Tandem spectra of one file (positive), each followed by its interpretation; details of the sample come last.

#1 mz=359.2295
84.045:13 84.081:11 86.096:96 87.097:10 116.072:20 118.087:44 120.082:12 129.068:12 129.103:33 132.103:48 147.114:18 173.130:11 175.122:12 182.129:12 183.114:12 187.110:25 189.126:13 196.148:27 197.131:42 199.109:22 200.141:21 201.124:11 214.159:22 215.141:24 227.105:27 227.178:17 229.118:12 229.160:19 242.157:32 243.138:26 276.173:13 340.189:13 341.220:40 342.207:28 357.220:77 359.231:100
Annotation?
C16H31N4O5+; most likely C16H30N4O5 as [M+H]+. No structure assigned. Eluted at 125 s.
Peak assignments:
84.045 = C4H6NO+
84.081 = C5H10N+
86.096 = C5H12N+
116.072 = C5H10NO2+
118.087 = C5H12NO2+
120.082 = C8H10N+
129.068 = C5H9N2O2+
129.103 = C6H13N2O+
132.103 = C6H14NO2+
147.114 = C6H15N2O2+
173.130 = C8H17N2O2+ (C8H14N2O3 lost)
182.129 = C9H16N3O+ (C7H15NO4 lost)
183.114 = C9H15N2O2+ (C7H16N2O3 lost)
187.110 = C8H15N2O3+ (C8H16N2O2 lost)
189.126 = C8H17N2O3+ (C8H14N2O2 lost)
197.131 = C10H17N2O2+ (C6H14N2O3 lost)
199.109 = C9H15N2O3+ (C7H16N2O2 lost)
200.141 = C9H18N3O2+ (C7H13NO3 lost)
201.124 = C9H17N2O3+ (C7H14N2O2 lost)
214.159 = C15H20N+ (CH11N3O5 lost)
215.141 = C10H19N2O3+ (C6H12N2O2 lost)
227.105 = C10H15N2O4+ (C6H16N2O lost)
227.178 = C12H23N2O2+ (C4H8N2O3 lost)
229.118 = C10H17N2O4+ (C6H14N2O lost)
276.173 = C15H22N3O2+ (CH9NO3 lost)
341.220 = C16H29N4O4+ (H2O lost)
342.207 = C16H28N3O5+ (NH3 lost)
359.231 = C16H31N4O5+ (precursor)

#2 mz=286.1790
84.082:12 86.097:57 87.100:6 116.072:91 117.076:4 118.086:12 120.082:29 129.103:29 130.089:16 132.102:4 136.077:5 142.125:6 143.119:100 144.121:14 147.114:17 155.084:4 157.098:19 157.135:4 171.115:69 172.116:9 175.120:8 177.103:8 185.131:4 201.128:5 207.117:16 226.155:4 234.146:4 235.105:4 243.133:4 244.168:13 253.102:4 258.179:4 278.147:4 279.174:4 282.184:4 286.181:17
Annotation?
C13H24N3O4+; most likely C13H23N3O4 as [M+H]+. No structure assigned. Class: Carboxylic acids and derivatives. Eluted at 128 s.
Peak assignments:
84.082 = C5H10N+
86.097 = C5H12N+
116.072 = C5H10NO2+ (C8H14N2O2 lost)
118.086 = C5H12NO2+ (C8H12N2O2 lost)
120.082 = C8H10N+ (C5H14N2O4 lost)
129.103 = C6H13N2O+ (C7H11NO3 lost)
132.102 = C6H14NO2+ (C7H10N2O2 lost)
136.077 = C8H10NO+ (C5H14N2O3 lost)
142.125 = C8H16NO+ (C5H8N2O3 lost)
143.119 = C7H15N2O+ (C6H9NO3 lost)
147.114 = C6H15N2O2+ (C7H9NO2 lost)
157.098 = C7H13N2O2+ (C6H11NO2 lost)
157.135 = C8H17N2O+ (C5H7NO3 lost)
171.115 = C8H15N2O2+ (C5H9NO2 lost)
177.103 = C10H13N2O+ (C3H11NO3 lost)
244.168 = C11H22N3O3+ (C2H2O lost)
286.181 = C13H24N3O4+ (precursor)
Candidates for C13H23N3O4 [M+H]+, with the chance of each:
Gly-Leu-Pro, CC(C)CC(NC(=O)CN)C(=O)N1CCCC1C(=O)O (0.26)
Gly-Ile-Pro, CCC(C)C(NC(=O)CN)C(=O)N1CCCC1C(=O)O (0.11)
CC(C)CC(N)C(=O)NCC(=O)N1CCCC1C(=O)O (0.05)
other (0.58)

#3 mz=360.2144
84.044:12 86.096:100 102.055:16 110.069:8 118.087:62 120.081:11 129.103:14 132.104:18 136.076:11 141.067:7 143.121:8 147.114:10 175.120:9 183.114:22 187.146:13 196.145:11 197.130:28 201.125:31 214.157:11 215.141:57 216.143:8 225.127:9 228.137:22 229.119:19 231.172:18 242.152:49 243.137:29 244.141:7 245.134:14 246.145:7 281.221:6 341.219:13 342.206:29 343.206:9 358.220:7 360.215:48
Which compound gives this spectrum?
C16H30N3O6+; most likely C16H29N3O6 as [M+H]+. No structure assigned. Eluted at 135 s.
Peak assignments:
84.044 = C4H6NO+
86.096 = C5H12N+
102.055 = C4H8NO2+
118.087 = C5H12NO2+
120.081 = C8H10N+
129.103 = C6H13N2O+
132.104 = C6H14NO2+
136.076 = C8H10NO+
141.067 = C6H9N2O2+
147.114 = C6H15N2O2+
183.114 = C9H15N2O2+ (C7H15NO4 lost)
187.146 = C9H19N2O2+ (C7H11NO4 lost)
196.145 = C10H18N3O+ (C6H12O5 lost)
197.130 = C10H17N2O2+ (C6H13NO4 lost)
201.125 = C9H17N2O3+ (C7H13NO3 lost)
214.157 = C10H20N3O2+ (C6H10O4 lost)
215.141 = C10H19N2O3+ (C6H11NO3 lost)
228.137 = C10H18N3O3+ (C6H12O3 lost)
229.119 = C10H17N2O4+ (C6H13NO2 lost)
231.172 = C11H23N2O3+ (C5H7NO3 lost)
242.152 = C11H20N3O3+ (C5H10O3 lost)
243.137 = C11H19N2O4+ (C5H11NO2 lost)
246.145 = C10H20N3O4+ (C6H10O2 lost)
342.206 = C16H28N3O5+ (H2O lost)
360.215 = C16H30N3O6+ (precursor)
Candidates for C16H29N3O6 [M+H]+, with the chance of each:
Glu-Leu-Val, CC(C)CC(NC(=O)C(N)CCC(=O)O)C(=O)NC(C(=O)O)C(C)C (0.07)
Glu-Ile-Val, CCC(C)C(NC(=O)C(N)CCC(=O)O)C(=O)NC(C(=O)O)C(C)C (0.06)
other (0.87)

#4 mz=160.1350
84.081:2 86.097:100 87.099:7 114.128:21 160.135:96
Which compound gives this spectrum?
Ion formula C8H18NO2+; adduct and structure open. Eluted at 135 s.
Peak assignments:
86.097 = C5H12N+ (C3H6O2 lost)
114.128 = C7H16N+ (CH2O2 lost)
160.135 = C8H18NO2+ (precursor)

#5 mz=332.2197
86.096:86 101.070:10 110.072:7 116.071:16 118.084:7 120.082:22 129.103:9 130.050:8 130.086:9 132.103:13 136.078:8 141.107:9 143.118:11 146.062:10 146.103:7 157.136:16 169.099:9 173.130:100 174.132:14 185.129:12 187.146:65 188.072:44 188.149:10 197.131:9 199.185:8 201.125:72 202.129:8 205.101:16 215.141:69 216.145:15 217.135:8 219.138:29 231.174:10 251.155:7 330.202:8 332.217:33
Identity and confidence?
C15H30N3O5+; most likely C15H29N3O5 as [M+H]+. No structure assigned. Eluted at 136 s.
Peak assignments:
86.096 = C5H12N+
110.072 = C5H8N3+
116.071 = C5H10NO2+
120.082 = C8H10N+
129.103 = C6H13N2O+
130.050 = C5H8NO3+
130.086 = C6H12NO2+
132.103 = C6H14NO2+
136.078 = C8H10NO+ (C7H20N2O4 lost)
143.118 = C7H15N2O+ (C8H15NO4 lost)
146.062 = C9H8NO+ (C6H22N2O4 lost)
157.136 = C8H17N2O+ (C7H13NO4 lost)
169.099 = C8H13N2O2+ (C7H17NO3 lost)
173.130 = C8H17N2O2+ (C7H13NO3 lost)
185.129 = C9H17N2O2+ (C6H13NO3 lost)
187.146 = C9H19N2O2+ (C6H11NO3 lost)
197.131 = C10H17N2O2+ (C5H13NO3 lost)
201.125 = C9H17N2O3+ (C6H13NO2 lost)
215.141 = C10H19N2O3+ (C5H11NO2 lost)
217.135 = C13H17N2O+ (C2H13NO4 lost)
231.174 = C11H23N2O3+ (C4H7NO2 lost)
332.217 = C15H30N3O5+ (precursor)

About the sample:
Species: Mus musculus
Instrument: maXis
Preparation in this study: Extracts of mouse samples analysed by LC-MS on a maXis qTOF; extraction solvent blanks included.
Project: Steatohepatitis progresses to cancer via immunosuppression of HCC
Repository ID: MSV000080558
